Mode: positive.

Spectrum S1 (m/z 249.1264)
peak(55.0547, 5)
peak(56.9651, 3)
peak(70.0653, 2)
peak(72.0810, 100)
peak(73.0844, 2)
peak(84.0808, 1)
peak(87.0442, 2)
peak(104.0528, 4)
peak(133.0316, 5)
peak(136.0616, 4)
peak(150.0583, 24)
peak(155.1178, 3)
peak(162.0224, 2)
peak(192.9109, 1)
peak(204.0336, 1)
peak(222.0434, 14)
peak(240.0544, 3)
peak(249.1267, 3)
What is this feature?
C10H20N2O3S, [M+H]+, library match (level 2). SMILES CSCCC(NC(=O)C(N)C(C)C)C(=O)O. Belongs to Organic acids and derivatives / Carboxylic acids and derivatives. Retention 0.5 min.
Annotated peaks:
249.1267 = C10H21N2O3S+ precursor
155.1178 = C8H15N2O+ (C2H6O2S lost)
150.0583 = C5H12NO2S+ (*NC(CCSC)C(=O)O)
133.0316 = C5H9O2S+ (*C(CCSC)C(=O)O)
104.0528 = C4H10NS+
84.0808 = C5H10N+
72.0810 = C4H10N+ valine immonium
70.0653 = C4H8N+
55.0547 = C4H7+

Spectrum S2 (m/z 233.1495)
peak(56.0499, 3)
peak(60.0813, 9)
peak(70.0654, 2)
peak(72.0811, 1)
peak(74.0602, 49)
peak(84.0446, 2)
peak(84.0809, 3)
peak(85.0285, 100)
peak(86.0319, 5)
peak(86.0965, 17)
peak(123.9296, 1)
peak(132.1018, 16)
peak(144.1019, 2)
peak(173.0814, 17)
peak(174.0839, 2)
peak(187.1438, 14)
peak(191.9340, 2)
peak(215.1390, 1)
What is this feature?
Ion C10H21N2O4+, likely [M+H]+ of C10H20N2O4; structure open. Likely class: Carboxylic acids and derivatives. (p = 1.00). Retention 0.5 min.
Annotated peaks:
187.1438 = C9H19N2O2+ (CH2O2 lost)
173.0814 = C8H13O4+ (C2H8N2 lost)
132.1018 = C6H14NO2+
86.0965 = C5H12N+
85.0285 = C4H5O2+
74.0602 = C3H8NO+
60.0813 = C3H10N+

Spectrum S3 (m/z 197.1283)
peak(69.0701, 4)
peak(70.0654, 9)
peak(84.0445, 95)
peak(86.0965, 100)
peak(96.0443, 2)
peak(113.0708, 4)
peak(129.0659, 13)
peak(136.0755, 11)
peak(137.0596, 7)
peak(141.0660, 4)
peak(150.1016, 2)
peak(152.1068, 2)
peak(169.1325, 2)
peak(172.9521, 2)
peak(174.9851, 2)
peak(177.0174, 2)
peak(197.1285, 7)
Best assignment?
Composition C10H17N2O2+; not identified further. Likely class: Carboxylic acids and derivatives. May be an in-source fragment. (p = 0.93). Retention 0.6 min.
Annotated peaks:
197.1285 = C10H17N2O2+ precursor
137.0596 = C8H9O2+ (C2H8N2 lost)
136.0755 = C8H10NO+ (C2H7NO lost)
129.0659 = C5H9N2O2+ (C5H8 lost)
113.0708 = C5H9N2O+ (C5H8O lost)
86.0965 = C5H12N+
84.0445 = C4H6NO+
70.0654 = C4H8N+
69.0701 = C5H9+

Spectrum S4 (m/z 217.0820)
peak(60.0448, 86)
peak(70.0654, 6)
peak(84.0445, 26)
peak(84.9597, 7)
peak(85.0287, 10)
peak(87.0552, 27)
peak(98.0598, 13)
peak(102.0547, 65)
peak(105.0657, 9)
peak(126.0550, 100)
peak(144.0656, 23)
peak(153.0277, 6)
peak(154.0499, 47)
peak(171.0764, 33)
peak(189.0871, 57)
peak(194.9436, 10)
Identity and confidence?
Composition C8H13N2O5+; not identified further. (p = 0.94). Retention 0.8 min.
Annotated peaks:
189.0871 = C7H13N2O4+ (CO lost)
171.0764 = C7H11N2O3+ (CH2O2 lost)
154.0499 = C7H8NO3+ (CH5NO2 lost)
144.0656 = C6H10NO3+ (C2H3NO2 lost)
126.0550 = C6H8NO2+ (C2H5NO3 lost)
105.0657 = C3H9N2O2+
102.0547 = C4H8NO2+
98.0598 = C5H8NO+
87.0552 = C3H7N2O+
85.0287 = C4H5O2+
84.0445 = C4H6NO+
70.0654 = C4H8N+
60.0448 = C2H6NO+

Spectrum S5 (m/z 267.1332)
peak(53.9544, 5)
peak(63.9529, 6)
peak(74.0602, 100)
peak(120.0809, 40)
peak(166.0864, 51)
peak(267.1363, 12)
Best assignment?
Ion C13H19N2O4+, likely [M+H]+ of C13H18N2O4; structure open. (p = 1.00). Retention 0.9 min.
Possible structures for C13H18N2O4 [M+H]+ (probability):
H-Thr-Phe-OH, CC(O)C(N)C(=O)NC(Cc1ccccc1)C(=O)O 0.10
none of these 0.90
Annotated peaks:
267.1363 = C13H19N2O4+ precursor
166.0864 = C9H12NO2+
120.0809 = C8H10N+
74.0602 = C3H8NO+

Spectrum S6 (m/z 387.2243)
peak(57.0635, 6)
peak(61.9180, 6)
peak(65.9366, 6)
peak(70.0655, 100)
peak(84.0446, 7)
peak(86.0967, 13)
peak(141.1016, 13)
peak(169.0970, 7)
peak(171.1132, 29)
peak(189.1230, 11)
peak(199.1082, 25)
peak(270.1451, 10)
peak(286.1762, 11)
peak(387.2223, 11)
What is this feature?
Ion C17H31N4O6+, likely [M+H]+ of C17H30N4O6; structure open. (p = 0.98). Retention 1.0 min.
Possible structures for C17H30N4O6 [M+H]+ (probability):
CC(NC(=O)C1CCCN1C(=O)C(N)C(C)O)C(=O)NC(C(=O)O)C(C)C (in silico) 0.20
none of these 0.80
Annotated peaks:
387.2223 = C17H31N4O6+ precursor
286.1762 = C13H24N3O4+
270.1451 = C12H20N3O4+
199.1082 = C9H15N2O3+
189.1230 = C8H17N2O3+
171.1132 = C8H15N2O2+
169.0970 = C8H13N2O2+
141.1016 = C7H13N2O+
86.0967 = C5H12N+
84.0446 = C4H6NO+
70.0655 = C4H8N+

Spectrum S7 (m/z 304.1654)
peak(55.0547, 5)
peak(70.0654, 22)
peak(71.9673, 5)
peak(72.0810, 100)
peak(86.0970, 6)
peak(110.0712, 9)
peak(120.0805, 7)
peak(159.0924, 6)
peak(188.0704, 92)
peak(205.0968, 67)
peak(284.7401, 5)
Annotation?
Val-trp, C16H21N3O3, [M+H]+, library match (level 2). SMILES CC(C)C(N)C(=O)NC(Cc1c[nH]c2ccccc12)C(=O)O. Compound class: Organic acids and derivatives / Carboxylic acids and derivatives. Retention 2.3 min.
Annotated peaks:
205.0968 = C11H13N2O2+ (*NC(Cc1c[nH]c2ccccc12)C(=O)O)
188.0704 = C11H10NO2+ (*C(Cc1c[nH]c2ccccc12)C(=O)O)
159.0924 = C10H11N2+ tryptophan immonium
120.0805 = C8H10N+
110.0712 = C5H8N3+
86.0970 = C5H12N+
72.0810 = C4H10N+ valine immonium
70.0654 = C4H8N+
55.0547 = C4H7+

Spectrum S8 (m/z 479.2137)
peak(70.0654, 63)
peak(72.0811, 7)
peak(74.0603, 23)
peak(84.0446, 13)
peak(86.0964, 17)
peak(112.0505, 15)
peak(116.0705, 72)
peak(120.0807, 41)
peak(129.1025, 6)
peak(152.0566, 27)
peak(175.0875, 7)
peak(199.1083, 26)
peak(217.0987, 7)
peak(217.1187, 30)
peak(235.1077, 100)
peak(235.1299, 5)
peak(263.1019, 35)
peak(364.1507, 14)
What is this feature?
Ion C22H31N4O8+, likely [M+H]+ of C22H30N4O8; structure open. (p = 0.95). Retention 2.4 min.
Possible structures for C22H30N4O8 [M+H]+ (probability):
CC(O)C(NC(=O)C(Cc1ccccc1)NC(=O)C(N)CC(=O)O)C(=O)N1CCCC1C(=O)O (in silico) 0.20
none of these 0.80
Annotated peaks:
364.1507 = C17H22N3O6+
263.1019 = C13H15N2O4+
235.1299 = C9H19N2O5+
235.1077 = C12H15N2O3+
217.1187 = C9H17N2O4+
199.1083 = C9H15N2O3+
175.0875 = C10H11N2O+
129.1025 = C6H13N2O+
120.0807 = C8H10N+
116.0705 = C5H10NO2+
112.0505 = C4H6N3O+
86.0964 = C5H12N+
84.0446 = C4H6NO+
74.0603 = C3H8NO+
72.0811 = C4H10N+
70.0654 = C4H8N+

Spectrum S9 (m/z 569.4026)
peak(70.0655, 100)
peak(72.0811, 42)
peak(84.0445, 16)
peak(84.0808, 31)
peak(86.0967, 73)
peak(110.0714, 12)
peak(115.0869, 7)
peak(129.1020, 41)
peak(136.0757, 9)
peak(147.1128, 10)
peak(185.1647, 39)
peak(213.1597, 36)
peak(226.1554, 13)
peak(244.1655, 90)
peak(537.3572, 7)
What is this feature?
Ion C28H53N6O6+, likely [M+H]+ of C28H52N6O6; structure open. Likely class: Polypeptides. (p = 0.99). Retention 2.4 min.
Annotated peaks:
244.1655 = C11H22N3O3+
226.1554 = C11H20N3O2+
213.1597 = C11H21N2O2+
185.1647 = C10H21N2O+
147.1128 = C6H15N2O2+
136.0757 = C8H10NO+
129.1020 = C6H13N2O+
115.0869 = C5H11N2O+
110.0714 = C5H8N3+
86.0967 = C5H12N+
84.0808 = C5H10N+
84.0445 = C4H6NO+
72.0811 = C4H10N+
70.0655 = C4H8N+

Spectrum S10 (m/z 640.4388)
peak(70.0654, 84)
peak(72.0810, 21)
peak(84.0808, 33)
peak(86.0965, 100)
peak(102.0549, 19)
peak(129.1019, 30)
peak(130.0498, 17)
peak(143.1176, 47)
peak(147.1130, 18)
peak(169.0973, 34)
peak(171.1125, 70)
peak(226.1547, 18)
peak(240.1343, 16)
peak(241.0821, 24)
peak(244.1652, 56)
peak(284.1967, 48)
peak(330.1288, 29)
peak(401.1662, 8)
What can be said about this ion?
Ion C31H58N7O7+, likely [M+H]+ of C31H57N7O7; structure open. (p = 0.96). Retention 2.6 min.
Annotated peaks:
284.1967 = C14H26N3O3+
244.1652 = C11H22N3O3+
241.0821 = C10H13N2O5+
240.1343 = C11H18N3O3+
226.1547 = C11H20N3O2+
171.1125 = C8H15N2O2+
169.0973 = C8H13N2O2+
147.1130 = C6H15N2O2+
143.1176 = C7H15N2O+
130.0498 = C5H8NO3+
129.1019 = C6H13N2O+
102.0549 = C4H8NO2+
86.0965 = C5H12N+
84.0808 = C5H10N+
72.0810 = C4H10N+
70.0654 = C4H8N+

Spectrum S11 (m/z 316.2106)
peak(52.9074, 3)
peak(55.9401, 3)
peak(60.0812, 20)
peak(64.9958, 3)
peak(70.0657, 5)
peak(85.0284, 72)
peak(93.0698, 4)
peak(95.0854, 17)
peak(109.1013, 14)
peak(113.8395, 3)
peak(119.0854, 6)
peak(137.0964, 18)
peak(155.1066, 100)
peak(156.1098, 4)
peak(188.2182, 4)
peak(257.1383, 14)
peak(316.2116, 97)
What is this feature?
Level 3: CAR 9:1;O | C16H29NO5 | [M+H]+. Retention 3.2 min.
Annotated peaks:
316.2116 = C16H30NO5+ precursor
257.1383 = C13H21O5+ (C3H9N lost)
155.1066 = C9H15O2+
137.0964 = C9H13O+
119.0854 = C9H11+
109.1013 = C8H13+
95.0854 = C7H11+
93.0698 = C7H9+
85.0284 = C4H5O2+
70.0657 = C4H8N+
60.0812 = C3H10N+

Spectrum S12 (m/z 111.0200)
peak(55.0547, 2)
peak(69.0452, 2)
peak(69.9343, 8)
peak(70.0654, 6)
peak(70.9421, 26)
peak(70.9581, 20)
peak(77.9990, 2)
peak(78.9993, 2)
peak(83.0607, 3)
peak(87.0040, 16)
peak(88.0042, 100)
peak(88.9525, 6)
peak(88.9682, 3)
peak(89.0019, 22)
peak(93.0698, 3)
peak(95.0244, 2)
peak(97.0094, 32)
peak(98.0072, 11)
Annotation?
Unassigned. Retention 3.7 min.

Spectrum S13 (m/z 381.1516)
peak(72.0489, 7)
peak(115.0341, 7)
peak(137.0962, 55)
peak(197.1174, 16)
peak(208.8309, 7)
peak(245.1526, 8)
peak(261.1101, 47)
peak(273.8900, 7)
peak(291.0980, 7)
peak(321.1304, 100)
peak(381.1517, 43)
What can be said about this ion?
Ion C17H26NaO8+, likely [M+Na]+ of C17H26O8; structure open. Likely class: Carboxylic acids and derivatives. (p = 0.98). Retention 4.0 min.
Possible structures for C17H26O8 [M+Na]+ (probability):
CCC(=O)C(OC(C)=O)C1OC(C)C(C)C(OC(C)=O)C1OC(C)=O 0.07
CCC1CC(COC(C)=O)C(OC(C)=O)C(OC(C)=O)C1OC(C)=O 0.06
none of these 0.87
Annotated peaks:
381.1517 = C17H26NaO8+ precursor
321.1304 = C15H22NaO6+ (C2H4O2 lost)
261.1101 = C13H18NaO4+
197.1174 = C11H17O3+
137.0962 = C9H13O+

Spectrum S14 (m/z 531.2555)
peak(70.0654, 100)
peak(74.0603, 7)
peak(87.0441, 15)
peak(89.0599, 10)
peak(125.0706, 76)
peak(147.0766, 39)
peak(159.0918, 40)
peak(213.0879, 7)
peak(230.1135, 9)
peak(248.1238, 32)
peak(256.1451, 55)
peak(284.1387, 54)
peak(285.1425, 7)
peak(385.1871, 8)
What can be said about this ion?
Ion C25H35N6O7+, likely [M+H]+ of C25H34N6O7; structure open. Likely class: Polypeptides. (p = 1.00). Retention 4.1 min.
Possible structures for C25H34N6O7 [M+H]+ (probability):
CC(O)C(NC(=O)C(Cc1c[nH]c2ccccc12)NC(=O)C1CCCN1)C(=O)NC(CCC(N)=O)C(=O)O (in silico) 0.16
NC(=O)CCC(NC(=O)C(CCO)NC(=O)C(Cc1c[nH]c2ccccc12)NC(=O)C1CCCN1)C(=O)O (in silico) 0.04
none of these 0.80
Annotated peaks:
385.1871 = C20H25N4O4+
284.1387 = C16H18N3O2+
256.1451 = C15H18N3O+
248.1238 = C9H18N3O5+
230.1135 = C9H16N3O4+
159.0918 = C10H11N2+
147.0766 = C5H11N2O3+
125.0706 = C6H9N2O+
87.0441 = C4H7O2+
74.0603 = C3H8NO+
70.0654 = C4H8N+

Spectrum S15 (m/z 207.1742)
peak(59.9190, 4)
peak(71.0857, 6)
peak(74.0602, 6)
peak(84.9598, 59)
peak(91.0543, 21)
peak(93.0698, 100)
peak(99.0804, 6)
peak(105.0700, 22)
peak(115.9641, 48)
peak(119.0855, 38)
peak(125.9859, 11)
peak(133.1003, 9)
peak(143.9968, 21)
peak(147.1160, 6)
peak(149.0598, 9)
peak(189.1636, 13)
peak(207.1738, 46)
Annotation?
Composition C14H23O+; not identified further. (p = 0.92). Retention 4.2 min.
Annotated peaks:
207.1738 = C14H23O+ precursor
189.1636 = C14H21+ (H2O lost)
147.1160 = C11H15+ (C3H8O lost)
133.1003 = C10H13+ (C4H10O lost)
119.0855 = C9H11+ (C5H12O lost)
105.0700 = C8H9+
99.0804 = C6H11O+
93.0698 = C7H9+
91.0543 = C7H7+
71.0857 = C5H11+

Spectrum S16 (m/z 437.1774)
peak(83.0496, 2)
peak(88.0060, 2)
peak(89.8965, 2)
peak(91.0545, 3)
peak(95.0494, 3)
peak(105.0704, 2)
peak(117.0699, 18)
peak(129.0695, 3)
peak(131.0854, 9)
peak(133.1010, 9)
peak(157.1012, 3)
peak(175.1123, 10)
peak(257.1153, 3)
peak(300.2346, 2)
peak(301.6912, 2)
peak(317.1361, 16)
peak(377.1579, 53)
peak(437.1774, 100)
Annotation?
Ion C20H30NaO9+, likely [M+Na]+ of C20H30O9; structure open. (p = 0.97). Retention 4.4 min.
Annotated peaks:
437.1774 = C20H30NaO9+ precursor
377.1579 = C18H26NaO7+ (C2H4O2 lost)
317.1361 = C16H22NaO5+
257.1153 = C14H18NaO3+
175.1123 = C12H15O+
157.1012 = C12H13+
133.1010 = C10H13+
131.0854 = C10H11+
129.0695 = C10H9+
117.0699 = C9H9+
105.0704 = C8H9+
95.0494 = C6H7O+
91.0545 = C7H7+
83.0496 = C5H7O+

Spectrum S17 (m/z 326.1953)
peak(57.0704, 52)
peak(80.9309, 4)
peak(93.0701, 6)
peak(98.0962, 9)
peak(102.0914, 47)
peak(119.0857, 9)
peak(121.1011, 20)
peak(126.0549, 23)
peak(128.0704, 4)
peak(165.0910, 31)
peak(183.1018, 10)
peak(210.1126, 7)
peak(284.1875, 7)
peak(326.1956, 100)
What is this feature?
Composition C17H28NO5+; not identified further. (p = 0.96). Retention 4.4 min.
Annotated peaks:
326.1956 = C17H28NO5+ precursor
210.1126 = C11H16NO3+
183.1018 = C10H15O3+
165.0910 = C10H13O2+
128.0704 = C6H10NO2+
126.0549 = C6H8NO2+
121.1011 = C9H13+
119.0857 = C9H11+
102.0914 = C5H12NO+
98.0962 = C6H12N+
93.0701 = C7H9+
57.0704 = C4H9+

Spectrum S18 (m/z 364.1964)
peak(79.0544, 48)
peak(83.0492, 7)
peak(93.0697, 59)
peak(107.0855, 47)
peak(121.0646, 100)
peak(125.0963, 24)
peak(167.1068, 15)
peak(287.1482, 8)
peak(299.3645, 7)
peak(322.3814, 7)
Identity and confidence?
Ion C16H30NO8+, likely [M+NH4]+ of C16H26O8; structure open. (p = 0.98). Retention 4.6 min.
Possible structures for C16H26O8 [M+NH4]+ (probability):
(3,5,6-triacetyloxy-2-methylheptyl) acetate, CC(=O)OCC(C)C(CC(OC(C)=O)C(C)OC(C)=O)OC(C)=O 0.07
[6-acetyloxy-2,5-bis(acetyloxymethyl)hexyl] acetate, CC(=O)OCC(CCC(COC(C)=O)COC(C)=O)COC(C)=O 0.04
none of these 0.89
Annotated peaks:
287.1482 = C14H23O6+ (C2H7NO2 lost)
167.1068 = C10H15O2+
125.0963 = C8H13O+
121.0646 = C8H9O+
107.0855 = C8H11+
93.0697 = C7H9+
83.0492 = C5H7O+
79.0544 = C6H7+

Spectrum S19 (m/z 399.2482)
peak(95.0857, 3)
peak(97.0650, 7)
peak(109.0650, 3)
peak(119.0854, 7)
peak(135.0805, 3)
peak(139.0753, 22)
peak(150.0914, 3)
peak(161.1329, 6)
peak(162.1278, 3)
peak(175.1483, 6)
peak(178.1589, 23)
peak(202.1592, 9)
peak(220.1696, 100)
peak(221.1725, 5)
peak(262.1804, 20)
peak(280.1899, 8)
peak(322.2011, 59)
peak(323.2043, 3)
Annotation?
Ion C20H35N2O6+, likely [M+NH4]+ of C20H31NO6; structure open. Another ion of the same compound would help confirm this. (p = 0.92). Retention 5.0 min.
Annotated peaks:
322.2011 = C18H28NO4+ (C2H7NO2 lost)
280.1899 = C16H26NO3+
262.1804 = C16H24NO2+
220.1696 = C14H22NO+
202.1592 = C14H20N+
178.1589 = C12H20N+
175.1483 = C13H19+
161.1329 = C12H17+
139.0753 = C8H11O2+
119.0854 = C9H11+
97.0650 = C6H9O+

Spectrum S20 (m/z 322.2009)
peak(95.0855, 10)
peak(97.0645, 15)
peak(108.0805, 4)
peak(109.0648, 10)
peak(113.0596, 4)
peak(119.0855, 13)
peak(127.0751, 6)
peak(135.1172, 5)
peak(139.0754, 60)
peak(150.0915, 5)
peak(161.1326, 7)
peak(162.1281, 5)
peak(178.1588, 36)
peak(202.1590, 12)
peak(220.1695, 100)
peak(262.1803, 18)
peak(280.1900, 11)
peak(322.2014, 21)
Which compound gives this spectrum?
Best ion formula, uncertain: C18H28NO4+. (p = 0.89). Retention 5.0 min.
Annotated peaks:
322.2014 = C18H28NO4+ precursor
280.1900 = C16H26NO3+ (C2H2O lost)
262.1803 = C16H24NO2+ (C2H4O2 lost)
220.1695 = C14H22NO+
202.1590 = C14H20N+
178.1588 = C12H20N+
162.1281 = C11H16N+
161.1326 = C12H17+
150.0915 = C9H12NO+
139.0754 = C8H11O2+
135.1172 = C10H15+
127.0751 = C7H11O2+
119.0855 = C9H11+
113.0596 = C6H9O2+
109.0648 = C7H9O+
108.0805 = C7H10N+
97.0645 = C6H9O+
95.0855 = C7H11+

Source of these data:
Source: Mus musculus
Instrument: Q Exactive
Preparation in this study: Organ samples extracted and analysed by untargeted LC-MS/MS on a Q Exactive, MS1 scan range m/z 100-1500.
Sex: female
Material: spleen
Study: ABX 3D Mouse Plates 22-28
